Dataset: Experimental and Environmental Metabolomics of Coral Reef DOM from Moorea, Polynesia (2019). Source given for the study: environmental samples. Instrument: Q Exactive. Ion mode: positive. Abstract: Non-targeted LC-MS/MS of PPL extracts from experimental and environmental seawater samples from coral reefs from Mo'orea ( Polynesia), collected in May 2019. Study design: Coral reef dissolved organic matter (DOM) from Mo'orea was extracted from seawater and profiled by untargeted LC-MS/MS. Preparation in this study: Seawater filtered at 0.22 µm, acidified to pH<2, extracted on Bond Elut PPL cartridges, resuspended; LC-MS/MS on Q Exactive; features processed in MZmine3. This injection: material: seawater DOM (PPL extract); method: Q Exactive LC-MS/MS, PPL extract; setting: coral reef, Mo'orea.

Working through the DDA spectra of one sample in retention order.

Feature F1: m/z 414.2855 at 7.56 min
* 95.049/67 <C6H7O+>
* 95.086/48 <C7H11+>
* 99.044/100 <C5H7O2+>
* 107.086/44 <C8H11+>
* 109.065/68 <C7H9O+>
* 123.080/51
* 125.060/53 <C7H9O2+>
* 127.075/42 <C7H11O2+>
* 149.096/40
* 151.075/54 <C9H11O2+>
* 153.091/54 <C9H13O2+>
* 165.091/69 <C10H13O2+>
* 167.107/64 <C10H15O2+>
* 169.086/47 <C9H13O3+>
* 183.102/87 <C10H15O3+>
* 211.133/50 <C12H19O3+>
* 361.201/41
* 379.212/47
-> Composition C22H40NO6+; not identified further.

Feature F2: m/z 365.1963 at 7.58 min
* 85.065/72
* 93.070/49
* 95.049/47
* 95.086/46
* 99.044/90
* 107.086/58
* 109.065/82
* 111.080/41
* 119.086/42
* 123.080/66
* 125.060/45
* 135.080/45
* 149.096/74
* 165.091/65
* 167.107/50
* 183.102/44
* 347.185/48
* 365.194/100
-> No annotation.

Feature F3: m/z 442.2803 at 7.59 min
* 85.065/35 <C5H9O+>
* 93.070/33 <C7H9+>
* 95.049/42 <C6H7O+>
* 95.086/34 <C7H11+>
* 99.044/74 <C5H7O2+>
* 107.086/37 <C8H11+>
* 109.065/49 <C7H9O+>
* 123.081/46
* 125.060/41 <C7H9O2+>
* 127.075/34 <C7H11O2+>
* 135.080/33
* 149.096/38
* 153.091/39 <C9H13O2+>
* 165.091/62 <C10H13O2+>
* 167.107/54 <C10H15O2+>
* 183.102/100 <C10H15O3+>
* 389.234/49 <C23H33O5+ loss of 2 H2O + NH3>
* 407.245/44
-> Likely formula C23H36O7 ([M+NH4]+, ion C23H40NO7+).

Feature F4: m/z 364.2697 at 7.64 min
* 81.070/6 <C6H9+>
* 85.065/61 <C5H9O+>
* 93.070/7 <C7H9+>
* 95.086/8 <C7H11+>
* 99.044/7 <C5H7O2+>
* 107.086/19 <C8H11+>
* 109.065/19 <C7H9O+>
* 121.101/29
* 123.081/6
* 125.096/10 <C8H13O+>
* 131.086/9 <C10H11+>
* 139.112/13 <C9H15O+>
* 149.096/19
* 156.138/4 <C9H18NO+>
* 163.133/6 <C8H19O3+>
* 167.107/100 <C10H15O2+ loss of C8H23NO4>
* 185.117/13 <C10H17O3+ loss of C8H21NO3>
* 231.160/8 <C12H23O4+ loss of C6H15NO2>
-> Likely formula C18H34O6 ([M+NH4]+, ion C18H38NO6+).

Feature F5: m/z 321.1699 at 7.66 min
* 85.065/25 <C5H9O+>
* 93.070/35 <C7H9+>
* 95.049/31 <C6H7O+>
* 95.086/38 <C7H11+>
* 99.044/42 <C5H7O2+>
* 107.086/33 <C8H11+>
* 109.065/44 <C7H9O+>
* 121.065/26 <C8H9O+>
* 123.081/26
* 133.101/32
* 135.080/33
* 145.101/30
* 165.091/28 <C10H13O2+ loss of C8H12O3>
* 205.122/49 <C13H17O2+ loss of C5H8O3>
* 285.149/35 <C18H21O3+ loss of 2 H2O>
* 303.159/100 <C18H23O4+ loss of H2O>
* 303.196/25
* 321.169/44 <precursor>
-> Composition C18H25O5+; not identified further.

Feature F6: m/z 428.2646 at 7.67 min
* 95.049/40 <C6H7O+>
* 95.086/37 <C7H11+>
* 99.044/95 <C5H7O2+>
* 109.065/65 <C7H9O+>
* 123.081/43
* 125.060/37 <C7H9O2+>
* 149.096/42
* 153.091/40 <C9H13O2+>
* 165.091/64 <C10H13O2+>
* 167.107/73 <C10H15O2+>
* 183.102/93 <C10H15O3+>
* 205.123/39 <C13H17O2+>
* 209.117/100 <C12H17O3+>
* 265.144/52 <C15H21O4+ loss of C7H17NO3>
* 266.152/71 <C15H22O4+•>
* 375.217/45 <C22H31O5+ loss of 2 H2O + NH3>
* 393.056/59
* 393.227/47 <C22H33O6+ loss of H2O + NH3>
-> Likely formula C22H34O7 ([M+NH4]+, ion C22H38NO7+).

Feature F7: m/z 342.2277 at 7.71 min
* 95.049/19 <C6H7O+>
* 95.086/17 <C7H11+>
* 99.044/33 <C5H7O2+>
* 107.086/20 <C8H11+>
* 109.065/21 <C7H9O+>
* 123.080/20
* 133.101/18
* 149.096/17
* 151.112/24 <C10H15O+ loss of C8H17NO4>
* 163.112/55 <C11H15O+ loss of C7H17NO4>
* 167.107/25 <C10H15O2+ loss of C8H17NO3>
* 183.102/26 <C10H15O3+ loss of C8H17NO2>
* 207.138/18 <C13H19O2+ loss of C5H13NO3>
* 225.147/17
* 271.169/32 <C18H23O2+ loss of H9NO3>
* 289.180/82 <C18H25O3+ loss of 2 H2O + NH3>
* 307.190/100 <C18H27O4+ loss of H2O + NH3>
* 325.200/35 <C18H29O5+ loss of NH3>
-> Likely formula C18H28O5 ([M+NH4]+, ion C18H32NO5+).

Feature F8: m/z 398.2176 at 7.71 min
* 85.065/19 <C5H9O+>
* 95.049/27 <C6H7O+>
* 99.044/94 <C5H7O2+>
* 107.086/17 <C8H11+>
* 109.065/33 <C7H9O+>
* 123.080/21
* 135.080/27
* 149.096/19
* 153.091/20 <C9H13O2+>
* 165.091/29 <C10H13O2+>
* 167.107/25 <C10H15O2+>
* 179.107/17 <C11H15O2+>
* 183.102/36 <C10H15O3+>
* 265.143/38 <C15H21O4+ loss of C5H11NO3>
* 345.169/59 <C20H25O5+ loss of 2 H2O + NH3>
* 345.207/29
* 363.180/100 <C20H27O6+ loss of H2O + NH3>
* 363.218/31
-> Likely formula C20H28O7 ([M+NH4]+, ion C20H32NO7+).

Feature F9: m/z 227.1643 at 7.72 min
* 81.070/6 <C6H9+ loss of C7H14O3>
* 85.065/15 <C5H9O+ loss of C8H14O2>
* 93.070/14 <C7H9+ loss of C6H14O3>
* 95.086/8 <C7H11+ loss of C6H12O3>
* 100.112/6
* 107.086/20 <C8H11+ loss of C5H12O3>
* 109.101/6 <C8H13+ loss of C5H10O3>
* 111.080/17 <C7H11O+ loss of C6H12O2>
* 121.101/6
* 123.080/14
* 125.096/100 <C8H13O+ loss of C5H10O2>
* 135.117/10 <C10H15+ loss of C3H8O3>
* 149.133/7 <C11H17+ loss of C2H6O3>
* 163.148/8 <C12H19+ loss of CH2O2 + H2O>
* 173.133/12 <C13H17+ loss of 3 H2O>
* 191.143/25 <C13H19O+ loss of 2 H2O>
* 209.153/21 <C13H21O2+ loss of H2O>
* 227.163/25 <precursor>
-> Composition C13H23O3+; not identified further.

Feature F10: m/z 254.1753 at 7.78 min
* 125.023/16 <C6H5O3+ loss of C8H19N>
* 153.091/14 <C9H13O2+ loss of C5H11NO>
* 167.143/21 <C11H19O+ loss of C3H5NO2>
* 181.086/100 <C10H13O3+ loss of C4H11N>
* 198.081/4
* 198.112/96 <C10H16NO3+ loss of C4H8>
* 209.154/12 <C13H21O2+ loss of CH3NO>
* 236.137/4
* 237.149/27 <C14H21O3+ loss of NH3>
* 254.174/31 <precursor>
-> Composition C14H24NO3+; not identified further.

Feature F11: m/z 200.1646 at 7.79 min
* 79.054/7 <C6H7+ loss of C5H15NO2>
* 81.070/99 <C6H9+ loss of C5H13NO2>
* 83.086/6 <C6H11+ loss of C5H11NO2>
* 85.065/51 <C5H9O+ loss of C6H13NO>
* 91.054/10 <C7H7+ loss of C4H15NO2>
* 95.086/100 <C7H11+ loss of C4H11NO2>
* 97.065/8 <C6H9O+ loss of C5H13NO>
* 99.081/10 <C6H11O+ loss of C5H11NO>
* 105.070/14 <C8H9+ loss of C3H13NO2>
* 107.086/7 <C8H11+ loss of C3H11NO2>
* 119.086/16 <C9H11+ loss of C2H11NO2>
* 121.101/13
* 123.117/16 <C9H15+ loss of C2H7NO2>
* 137.133/10 <C10H17+ loss of CH5NO2>
* 147.117/58 <C11H15+ loss of 2 H2O + NH3>
* 165.128/42 <C11H17O+ loss of H2O + NH3>
* 183.138/21 <C11H19O2+ loss of NH3>
* 200.165/8 <precursor>
-> Composition C11H22NO2+; not identified further.

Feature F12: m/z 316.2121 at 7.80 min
* 85.065/16 <C5H9O+>
* 99.044/45 <C5H7O2+>
* 107.086/7 <C8H11+>
* 109.065/12 <C7H9O+>
* 113.060/8 <C6H9O2+>
* 123.080/7
* 135.080/13
* 163.112/10 <C11H15O+ loss of C5H15NO4>
* 167.107/7 <C10H15O2+ loss of C6H15NO3>
* 173.096/9 <C12H13O+ loss of C4H17NO4>
* 189.127/13 <C13H17O+ loss of C3H13NO4>
* 191.107/26
* 205.122/50 <C13H17O2+ loss of C3H13NO3>
* 213.127/11 <C15H17O+ loss of CH13NO4>
* 223.133/100 <C13H19O3+ loss of C3H11NO2>
* 231.138/75 <C15H19O2+ loss of CH11NO3>
* 249.149/74 <C15H21O3+ loss of CH9NO2>
* 267.159/58 <C15H23O4+ loss of CH7NO>
-> Likely formula C16H26O5 ([M+NH4]+, ion C16H30NO5+).

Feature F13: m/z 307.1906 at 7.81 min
* 85.065/74 <C5H9O+>
* 93.070/58 <C7H9+>
* 95.049/69 <C6H7O+>
* 95.086/64 <C7H11+>
* 99.044/84 <C5H7O2+>
* 107.086/80 <C8H11+>
* 109.065/83 <C7H9O+ loss of C11H18O3>
* 119.086/58 <C9H11+ loss of C9H16O4>
* 123.080/81
* 133.101/57
* 135.080/73
* 147.117/70 <C11H15+ loss of C7H12O4>
* 149.096/61
* 161.096/66 <C11H13O+ loss of C7H14O3>
* 165.091/67 <C10H13O2+ loss of C8H14O2>
* 289.144/82
* 289.180/97 <C18H25O3+ loss of H2O>
* 307.190/100 <precursor>
-> Composition C18H27O4+; not identified further.

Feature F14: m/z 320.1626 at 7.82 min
* 93.070/16 <C7H9+>
* 99.044/18 <C5H7O2+>
* 101.060/37 <C5H9O2+>
* 121.101/52
* 129.055/17 <C6H9O3+ loss of C9H18ClNO>
* 139.112/24 <C9H15O+ loss of C6H12ClNO3>
* 167.107/13 <C10H15O2+ loss of C5H12ClNO2>
* 171.117/20 <C13H15+ loss of C2H12ClNO4>
* 183.102/13 <C10H15O3+ loss of C5H12ClNO>
* 189.127/26 <C13H17O+ loss of C2H10ClNO3>
* 191.107/39 <C12H15O2+ loss of C3H12ClNO2>
* 207.138/19 <C13H19O2+ loss of C2H8ClNO2>
* 213.128/13
* 231.138/44
* 249.149/100
* 267.159/19
* 285.126/46 <C15H22ClO3+ loss of H2O + NH3>
* 303.136/69 <C15H24ClO4+ loss of NH3>
-> Composition C15H27ClNO4+; not identified further.

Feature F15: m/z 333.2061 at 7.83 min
* 85.065/72 <C5H9O+>
* 93.070/57 <C7H9+>
* 95.049/46 <C6H7O+>
* 95.086/54 <C7H11+>
* 99.044/100 <C5H7O2+>
* 107.086/55 <C8H11+>
* 109.065/85 <C7H9O+>
* 119.086/49 <C9H11+>
* 123.081/71
* 133.101/47
* 135.081/56
* 145.101/55
* 149.096/81
* 159.117/49 <C12H15+ loss of C8H14O4>
* 205.122/53 <C13H17O2+ loss of C7H12O2>
* 297.185/47 <C20H25O2+ loss of 2 H2O>
* 315.196/72 <C20H27O3+ loss of H2O>
* 333.207/73 <precursor>
-> Composition C20H29O4+; not identified further.

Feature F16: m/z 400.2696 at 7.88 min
* 85.065/33 <C5H9O+>
* 93.070/30 <C7H9+>
* 99.044/81 <C5H7O2+>
* 109.065/30 <C7H9O+>
* 121.101/67
* 123.080/36
* 127.075/33 <C7H11O2+>
* 139.112/38 <C9H15O+>
* 149.096/33
* 153.091/36 <C9H13O2+>
* 167.107/48 <C10H15O2+>
* 183.102/55 <C10H15O3+>
* 205.122/31 <C13H17O2+ loss of C8H21NO4>
* 209.117/72 <C12H17O3+ loss of C9H21NO3>
* 249.149/76
* 267.159/100 <C15H23O4+ loss of C6H15NO2>
* 333.206/47 <C20H29O4+ loss of CH9NO2>
* 365.233/45 <C21H33O5+ loss of H2O + NH3>
-> Likely formula C21H34O6 ([M+NH4]+, ion C21H38NO6+).

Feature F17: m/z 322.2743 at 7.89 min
* 119.086/6 <C9H11+>
* 121.101/16
* 130.159/88 <C8H20N+ loss of C12H16O2>
* 133.101/10
* 147.117/26 <C11H15+ loss of C9H21NO2>
* 175.112/75 <C12H15O+ loss of C8H21NO>
* 193.122/100 <C12H17O2+ loss of C8H19N>
* 322.274/5 <precursor>
-> Likely formula C20H35NO2 ([M+H]+, ion C20H36NO2+).

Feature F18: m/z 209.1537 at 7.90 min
* 81.070/17 <C6H9+ loss of C7H12O2>
* 93.070/37 <C7H9+ loss of C6H12O2>
* 95.086/35 <C7H11+ loss of C6H10O2>
* 105.070/17 <C8H9+ loss of C5H12O2>
* 107.086/49 <C8H11+ loss of C5H10O2>
* 109.101/16 <C8H13+ loss of C5H8O2>
* 111.080/18 <C7H11O+ loss of C6H10O>
* 121.101/28
* 123.080/56
* 131.086/16 <C10H11+ loss of C3H10O2>
* 133.101/23
* 135.117/54 <C10H15+ loss of C3H6O2>
* 149.096/17
* 149.133/31 <C11H17+ loss of C2H4O2>
* 163.148/31 <C12H19+ loss of CH2O2>
* 173.133/41 <C13H17+ loss of 2 H2O>
* 191.143/100 <C13H19O+ loss of H2O>
* 209.154/58 <precursor>
-> Composition C13H21O2+; not identified further.

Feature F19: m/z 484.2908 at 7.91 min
* 93.070/5 <C7H9+>
* 99.044/12 <C5H7O2+>
* 109.065/7 <C7H9O+>
* 121.101/5
* 123.080/7
* 125.060/7 <C7H9O2+>
* 149.096/6
* 153.091/5 <C9H13O2+>
* 165.091/14 <C10H13O2+>
* 167.107/9 <C10H15O2+>
* 183.102/31 <C10H15O3+>
* 191.107/5 <C12H15O2+>
* 209.117/38 <C12H17O3+>
* 231.138/7 <C15H19O2+>
* 249.149/21 <C15H21O3+>
* 267.159/100 <C15H23O4+>
* 431.244/7 <C25H35O6+ loss of 2 H2O + NH3>
* 449.257/7
-> Likely formula C25H38O8 ([M+NH4]+, ion C25H42NO8+).

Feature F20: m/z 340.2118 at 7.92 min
* 85.065/69 <C5H9O+>
* 95.086/9 <C7H11+>
* 107.086/19 <C8H11+>
* 109.065/15 <C7H9O+>
* 121.101/14
* 125.096/8 <C8H13O+>
* 149.096/22
* 161.096/10 <C11H13O+ loss of C7H17NO4>
* 167.107/100 <C10H15O2+ loss of C8H15NO3>
* 183.102/16 <C10H15O3+ loss of C8H15NO2>
* 185.117/19 <C10H17O3+ loss of C8H13NO2>
* 227.143/8 <C16H19O+ loss of C2H11NO4>
* 245.154/19 <C16H21O2+ loss of C2H9NO3>
* 259.170/13 <C17H23O2+ loss of CH7NO3>
* 269.154/14 <C18H21O2+ loss of H9NO3>
* 287.164/43 <C18H23O3+ loss of 2 H2O + NH3>
* 305.175/88 <C18H25O4+ loss of H2O + NH3>
* 323.186/41 <C18H27O5+ loss of NH3>
-> Likely formula C18H26O5 ([M+NH4]+, ion C18H30NO5+).

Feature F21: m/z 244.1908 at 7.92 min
* 93.070/5 <C7H9+ loss of C6H17NO3>
* 95.086/7 <C7H11+ loss of C6H15NO3>
* 99.044/13 <C5H7O2+ loss of C8H19NO>
* 107.086/9 <C8H11+ loss of C5H15NO3>
* 109.101/18 <C8H13+ loss of C5H13NO3>
* 111.080/7 <C7H11O+ loss of C6H15NO2>
* 123.080/8
* 133.101/7
* 135.117/18 <C10H15+ loss of C3H11NO3>
* 149.133/8 <C11H17+ loss of C2H9NO3>
* 153.127/9 <C10H17O+ loss of C3H9NO2>
* 163.148/13 <C12H19+ loss of CH7NO3>
* 173.133/14 <C13H17+ loss of H9NO3>
* 191.143/45 <C13H19O+ loss of 2 H2O + NH3>
* 209.154/100 <C13H21O2+ loss of H2O + NH3>
* 227.164/30 <C13H23O3+ loss of NH3>
-> Likely formula C13H22O3 ([M+NH4]+, ion C13H26NO3+).

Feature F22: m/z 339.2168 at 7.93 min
* 85.065/80 <C5H9O+>
* 93.070/69 <C7H9+>
* 95.049/57 <C6H7O+>
* 95.086/66 <C7H11+>
* 99.044/94 <C5H7O2+>
* 107.086/65 <C8H11+>
* 109.065/100 <C7H9O+>
* 111.080/60 <C7H11O+>
* 119.086/55 <C9H11+>
* 121.101/51
* 123.081/55
* 133.101/85
* 159.117/52 <C12H15+ loss of C7H16O5>
* 175.112/61 <C12H15O+ loss of C7H16O4>
* 193.122/54 <C12H17O2+ loss of C7H14O3>
* 285.185/59 <C19H25O2+ loss of 3 H2O>
* 303.196/72 <C19H27O3+ loss of 2 H2O>
* 321.206/53 <C19H29O4+ loss of H2O>
-> Composition C19H31O5+; not identified further.

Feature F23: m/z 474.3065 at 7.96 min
* 99.044/12 <C5H7O2+>
* 109.065/6 <C7H9O+>
* 111.080/6 <C7H11O+>
* 121.101/9
* 123.080/10
* 135.080/6
* 141.091/10 <C8H13O2+>
* 149.096/8
* 167.107/14 <C10H15O2+>
* 171.117/6 <C13H15+>
* 189.127/15 <C13H17O+>
* 191.107/14 <C12H15O2+>
* 207.138/15 <C13H19O2+>
* 209.117/36 <C12H17O3+>
* 213.128/7 <C15H17O+>
* 231.138/19 <C15H19O2+>
* 249.149/73 <C15H21O3+>
* 267.159/100 <C15H23O4+>
-> Likely formula C24H40O8 ([M+NH4]+, ion C24H44NO8+).

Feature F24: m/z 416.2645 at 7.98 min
* 85.065/92 <C5H9O+>
* 99.044/100 <C5H7O2+>
* 109.065/39 <C7H9O+>
* 113.060/36 <C6H9O2+>
* 121.101/30
* 123.080/34
* 149.096/33
* 167.107/84 <C10H15O2+>
* 175.112/41 <C12H15O+>
* 183.102/39 <C10H15O3+>
* 192.138/74 <C12H18NO+>
* 193.142/30
* 225.110/64
* 233.154/69
* 251.164/59 <C15H23O3+ loss of C6H15NO4>
* 331.191/42 <C20H27O4+ loss of CH11NO3>
* 349.201/64 <C20H29O5+ loss of CH9NO2>
* 367.212/32 <C20H31O6+ loss of CH7NO>
-> Composition C21H38NO7+; not identified further.

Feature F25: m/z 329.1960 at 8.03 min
* 83.086/6 <C6H11+>
* 93.070/8 <C7H9+>
* 97.065/29 <C6H9O+>
* 101.060/8 <C5H9O2+>
* 109.065/4 <C7H9O+>
* 109.101/28 <C8H13+>
* 111.080/29 <C7H11O+>
* 115.075/7 <C6H11O2+>
* 121.065/6 <C8H9O+>
* 129.055/8 <C6H9O3+>
* 139.075/70 <C8H11O2+ loss of C9H18O4>
* 155.107/11 <C9H15O2+ loss of C8H14O4>
* 157.086/100 <C8H13O3+ loss of C9H16O3>
* 173.117/14 <C9H17O3+ loss of C8H12O3>
* 311.185/52 <C17H27O5+ loss of H2O>
-> Composition C17H29O6+; not identified further.

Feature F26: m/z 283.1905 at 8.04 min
* 81.070/5 <C6H9+>
* 93.070/14 <C7H9+ loss of C9H18O4>
* 95.086/5 <C7H11+ loss of C9H16O4>
* 99.044/7 <C5H7O2+ loss of C11H20O2>
* 101.060/12 <C5H9O2+ loss of C11H18O2>
* 107.086/6 <C8H11+ loss of C8H16O4>
* 109.101/6 <C8H13+ loss of C8H14O4>
* 111.080/6 <C7H11O+ loss of C9H16O3>
* 119.086/5 <C9H11+ loss of C7H16O4>
* 121.101/100
* 139.075/7 <C8H11O2+ loss of C8H16O2>
* 145.101/5
* 147.117/5 <C11H15+ loss of C5H12O4>
* 167.107/6 <C10H15O2+ loss of C6H12O2>
* 211.148/5 <C16H19+ loss of H8O4>
* 229.159/9 <C16H21O+ loss of 3 H2O>
* 247.169/27 <C16H23O2+ loss of 2 H2O>
* 265.180/8 <C16H25O3+ loss of H2O>
-> Likely formula C16H26O4 ([M+H]+, ion C16H27O4+).

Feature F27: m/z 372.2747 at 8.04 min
* 93.070/18 <C7H9+>
* 95.086/22 <C7H11+>
* 99.044/20 <C5H7O2+>
* 107.086/34 <C8H11+>
* 109.101/17 <C8H13+>
* 121.101/25
* 131.086/18 <C10H11+>
* 133.101/27
* 151.112/69 <C10H15O+>
* 167.107/24 <C10H15O2+>
* 169.122/17 <C10H17O2+>
* 179.107/35 <C11H15O2+ loss of C9H23NO3>
* 183.102/22 <C10H15O3+ loss of C10H23NO2>
* 301.216/61 <C20H29O2+ loss of H9NO3>
* 305.175/28
* 319.227/100 <C20H31O3+ loss of 2 H2O + NH3>
* 323.185/43
* 337.237/53 <C20H33O4+ loss of H2O + NH3>
-> Likely formula C20H34O5 ([M+NH4]+, ion C20H38NO5+).

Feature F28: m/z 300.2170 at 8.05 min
* 93.070/8 <C7H9+>
* 101.060/10 <C5H9O2+ loss of C11H21NO2>
* 109.101/5 <C8H13+ loss of C8H17NO4>
* 121.101/100
* 139.075/6 <C8H11O2+ loss of C8H19NO2>
* 167.107/8 <C10H15O2+ loss of C6H15NO2>
* 185.117/5 <C10H17O3+ loss of C6H13NO>
* 211.148/5 <C16H19+ loss of H11NO4>
* 229.159/10 <C16H21O+ loss of H9NO3>
* 247.169/56 <C16H23O2+ loss of 2 H2O + NH3>
* 265.180/25 <C16H25O3+ loss of H2O + NH3>
* 283.190/12 <C16H27O4+ loss of NH3>
-> Composition C16H30NO4+; not identified further.

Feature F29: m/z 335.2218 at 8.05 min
* 85.065/72 <C5H9O+>
* 93.070/71 <C7H9+>
* 95.086/51 <C7H11+>
* 99.044/100 <C5H7O2+>
* 107.086/66 <C8H11+>
* 109.065/67 <C7H9O+>
* 119.086/47 <C9H11+>
* 123.080/72
* 125.096/76 <C8H13O+>
* 133.101/57
* 135.080/46
* 145.101/51
* 149.096/60
* 159.117/52 <C12H15+ loss of C8H16O4>
* 189.127/53 <C13H17O+ loss of C7H14O3>
* 299.201/54 <C20H27O2+ loss of 2 H2O>
* 317.212/73 <C20H29O3+ loss of H2O>
* 335.222/43 <precursor>
-> Composition C20H31O4+; not identified further.
